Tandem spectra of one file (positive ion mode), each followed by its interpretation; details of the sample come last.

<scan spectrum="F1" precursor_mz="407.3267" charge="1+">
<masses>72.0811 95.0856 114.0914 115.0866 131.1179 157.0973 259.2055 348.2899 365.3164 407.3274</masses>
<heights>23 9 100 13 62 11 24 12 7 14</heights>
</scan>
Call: C24H43N2O3+; most likely C24H42N2O3 as [M+H]+. No structure assigned. RT 313 s.
Assigned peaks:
  m/z 407.3274 precursor
  m/z 365.3164 C22H41N2O2+ (C2H2O lost)
  m/z 348.2899 C22H38NO2+ (C2H5NO lost)
  m/z 259.2055 C18H27O+
  m/z 157.0973 C7H13N2O2+
  m/z 131.1179 C6H15N2O+
  m/z 115.0866 C5H11N2O+
  m/z 114.0914 C6H12NO+
  m/z 95.0856 C7H11+
  m/z 72.0811 C4H10N+

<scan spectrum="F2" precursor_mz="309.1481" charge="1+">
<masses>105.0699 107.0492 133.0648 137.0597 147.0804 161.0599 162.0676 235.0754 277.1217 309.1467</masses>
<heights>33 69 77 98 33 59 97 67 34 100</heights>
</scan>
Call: Ion formula C20H21O3+; adduct and structure open. RT 307 s.
Assigned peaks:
  m/z 309.1467 precursor
  m/z 277.1217 C19H17O2+ (CH4O lost)
  m/z 235.0754 C16H11O2+ (C4H10O lost)
  m/z 162.0676 C10H10O2+•
  m/z 161.0599 C10H9O2+
  m/z 147.0804 C10H11O+
  m/z 137.0597 C8H9O2+
  m/z 133.0648 C9H9O+
  m/z 107.0492 C7H7O+
  m/z 105.0699 C8H9+

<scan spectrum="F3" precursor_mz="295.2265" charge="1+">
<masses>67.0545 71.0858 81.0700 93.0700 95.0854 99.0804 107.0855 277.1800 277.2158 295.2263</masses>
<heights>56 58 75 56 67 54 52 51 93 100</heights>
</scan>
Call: Ion formula C18H31O3+; adduct and structure open. RT 307 s.
Assigned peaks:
  m/z 295.2263 precursor
  m/z 277.2158 C18H29O2+ (H2O lost)
  m/z 107.0855 C8H11+
  m/z 99.0804 C6H11O+
  m/z 95.0854 C7H11+
  m/z 93.0700 C7H9+
  m/z 81.0700 C6H9+
  m/z 71.0858 C5H11+
  m/z 67.0545 C5H7+

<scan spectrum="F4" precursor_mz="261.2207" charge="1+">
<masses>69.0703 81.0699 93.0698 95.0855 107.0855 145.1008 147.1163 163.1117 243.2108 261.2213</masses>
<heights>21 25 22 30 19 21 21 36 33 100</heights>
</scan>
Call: Ion formula C18H29O+; adduct and structure open. RT 313 s.
Assigned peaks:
  m/z 261.2213 precursor
  m/z 243.2108 C18H27+ (H2O lost)
  m/z 163.1117 C11H15O+ (C7H14 lost)
  m/z 147.1163 C11H15+
  m/z 145.1008 C11H13+
  m/z 107.0855 C8H11+
  m/z 95.0855 C7H11+
  m/z 93.0698 C7H9+
  m/z 81.0699 C6H9+
  m/z 69.0703 C5H9+

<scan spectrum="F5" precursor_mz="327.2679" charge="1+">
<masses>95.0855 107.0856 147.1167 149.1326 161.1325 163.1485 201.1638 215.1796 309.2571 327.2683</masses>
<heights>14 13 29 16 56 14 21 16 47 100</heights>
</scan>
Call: Ion formula C23H35O+; adduct and structure open. Likely class: Steroids and steroid derivatives. RT 311 s.
Assigned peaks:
  m/z 327.2683 precursor
  m/z 309.2571 C23H33+ (H2O lost)
  m/z 215.1796 C16H23+
  m/z 201.1638 C15H21+
  m/z 163.1485 C12H19+
  m/z 161.1325 C12H17+
  m/z 149.1326 C11H17+
  m/z 147.1167 C11H15+
  m/z 107.0856 C8H11+
  m/z 95.0855 C7H11+

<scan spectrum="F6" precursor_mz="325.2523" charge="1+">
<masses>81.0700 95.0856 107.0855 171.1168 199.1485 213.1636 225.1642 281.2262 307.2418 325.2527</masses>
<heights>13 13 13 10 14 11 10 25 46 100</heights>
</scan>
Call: Ion formula C23H33O+; adduct and structure open. RT 306 s.
Assigned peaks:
  m/z 325.2527 precursor
  m/z 307.2418 C23H31+ (H2O lost)
  m/z 281.2262 C21H29+ (C2H4O lost)
  m/z 225.1642 C17H21+
  m/z 213.1636 C16H21+
  m/z 199.1485 C15H19+
  m/z 171.1168 C13H15+
  m/z 107.0855 C8H11+
  m/z 95.0856 C7H11+
  m/z 81.0700 C6H9+

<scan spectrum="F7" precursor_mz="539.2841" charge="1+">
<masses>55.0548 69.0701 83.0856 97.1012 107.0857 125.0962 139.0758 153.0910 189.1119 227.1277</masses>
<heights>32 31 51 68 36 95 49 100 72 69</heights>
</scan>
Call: Ion formula C28H43O10+; adduct and structure open. RT 313 s.
Assigned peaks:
  m/z 227.1277 C12H19O4+
  m/z 189.1119 C9H17O4+
  m/z 153.0910 C9H13O2+
  m/z 139.0758 C8H11O2+
  m/z 125.0962 C8H13O+
  m/z 107.0857 C8H11+
  m/z 97.1012 C7H13+
  m/z 83.0856 C6H11+
  m/z 69.0701 C5H9+
  m/z 55.0548 C4H7+

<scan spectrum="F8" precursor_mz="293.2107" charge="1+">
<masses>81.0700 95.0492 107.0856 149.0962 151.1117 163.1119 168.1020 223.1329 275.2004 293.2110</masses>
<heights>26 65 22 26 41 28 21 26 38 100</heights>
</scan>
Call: Ion formula C18H29O3+; adduct and structure open. RT 309 s.
Assigned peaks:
  m/z 293.2110 precursor
  m/z 275.2004 C18H27O2+ (H2O lost)
  m/z 223.1329 C13H19O3+ (C5H10 lost)
  m/z 163.1119 C11H15O+
  m/z 151.1117 C10H15O+
  m/z 149.0962 C10H13O+
  m/z 107.0856 C8H11+
  m/z 95.0492 C6H7O+
  m/z 81.0700 C6H9+

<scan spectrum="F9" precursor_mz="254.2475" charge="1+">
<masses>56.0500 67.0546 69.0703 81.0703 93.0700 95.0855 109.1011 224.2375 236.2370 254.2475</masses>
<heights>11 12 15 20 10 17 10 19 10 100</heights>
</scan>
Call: Ion formula C16H32NO+; adduct and structure open. RT 314 s.
Assigned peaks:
  m/z 254.2475 precursor
  m/z 236.2370 C16H30N+ (H2O lost)
  m/z 224.2375 C15H30N+ (CH2O lost)
  m/z 109.1011 C8H13+
  m/z 95.0855 C7H11+
  m/z 93.0700 C7H9+
  m/z 81.0703 C6H9+
  m/z 69.0703 C5H9+
  m/z 67.0546 C5H7+
  m/z 56.0500 C3H6N+

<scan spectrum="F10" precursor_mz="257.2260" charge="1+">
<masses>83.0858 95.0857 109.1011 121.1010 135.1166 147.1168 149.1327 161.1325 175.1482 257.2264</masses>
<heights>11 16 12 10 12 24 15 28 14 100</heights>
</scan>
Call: Ion formula C19H29+; adduct and structure open. Likely class: Steroids and steroid derivatives. RT 314 s.
Candidates, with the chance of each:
  12% Androstane-3,17-diol, CC12CCC3C(CCC4CC(O)CCC43C)C1CCC2O as [M+H-2H2O]+
  9% CC12CCCC1C1CC=C3CC(O)CCC3(C)C1CC2 as [M+H-H2O]+
  9% CC12CCCC=C1CCC1C2CCC2(C)C(O)CCC12 as [M+H-H2O]+
  70% other
Assigned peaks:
  m/z 257.2264 precursor
  m/z 175.1482 C13H19+ (C6H10 lost)
  m/z 161.1325 C12H17+ (C7H12 lost)
  m/z 149.1327 C11H17+
  m/z 147.1168 C11H15+
  m/z 135.1166 C10H15+
  m/z 121.1010 C9H13+
  m/z 109.1011 C8H13+
  m/z 95.0857 C7H11+
  m/z 83.0858 C6H11+

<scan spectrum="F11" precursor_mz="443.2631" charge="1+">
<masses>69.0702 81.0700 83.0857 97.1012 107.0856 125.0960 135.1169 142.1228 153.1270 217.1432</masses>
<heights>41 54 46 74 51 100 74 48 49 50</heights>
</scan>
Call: Ion formula C23H39O8+; adduct and structure open. RT 309 s.
Assigned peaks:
  m/z 217.1432 C11H21O4+
  m/z 153.1270 C10H17O+
  m/z 135.1169 C10H15+
  m/z 125.0960 C8H13O+
  m/z 107.0856 C8H11+
  m/z 97.1012 C7H13+
  m/z 83.0857 C6H11+
  m/z 81.0700 C6H9+
  m/z 69.0702 C5H9+

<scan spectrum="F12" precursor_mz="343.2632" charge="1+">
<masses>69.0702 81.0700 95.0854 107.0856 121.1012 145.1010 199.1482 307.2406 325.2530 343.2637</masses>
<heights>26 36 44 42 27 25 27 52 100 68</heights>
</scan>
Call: Ion formula C23H35O2+; adduct and structure open. Likely class: Steroids and steroid derivatives. RT 306 s.
Assigned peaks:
  m/z 343.2637 precursor
  m/z 325.2530 C23H33O+ (H2O lost)
  m/z 199.1482 C15H19+
  m/z 145.1010 C11H13+
  m/z 121.1012 C9H13+
  m/z 107.0856 C8H11+
  m/z 95.0854 C7H11+
  m/z 81.0700 C6H9+
  m/z 69.0702 C5H9+

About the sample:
Species: Homo sapiens
MS platform: Q Exactive
Study design: Human stool metabolomics from healthy adults sampled at baseline and during sleep restriction or sleep loss. Samples were collected at two visits, with repeated injections of each sample. Blanks, wash runs and a standard mix serve as controls.
Extract: ethanol-water (9:1)
Material: stool
Time: visit 1
Treatment: sleep restriction/sleep loss
Method: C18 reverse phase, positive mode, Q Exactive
Project: ONR Primary - Stool
MassIVE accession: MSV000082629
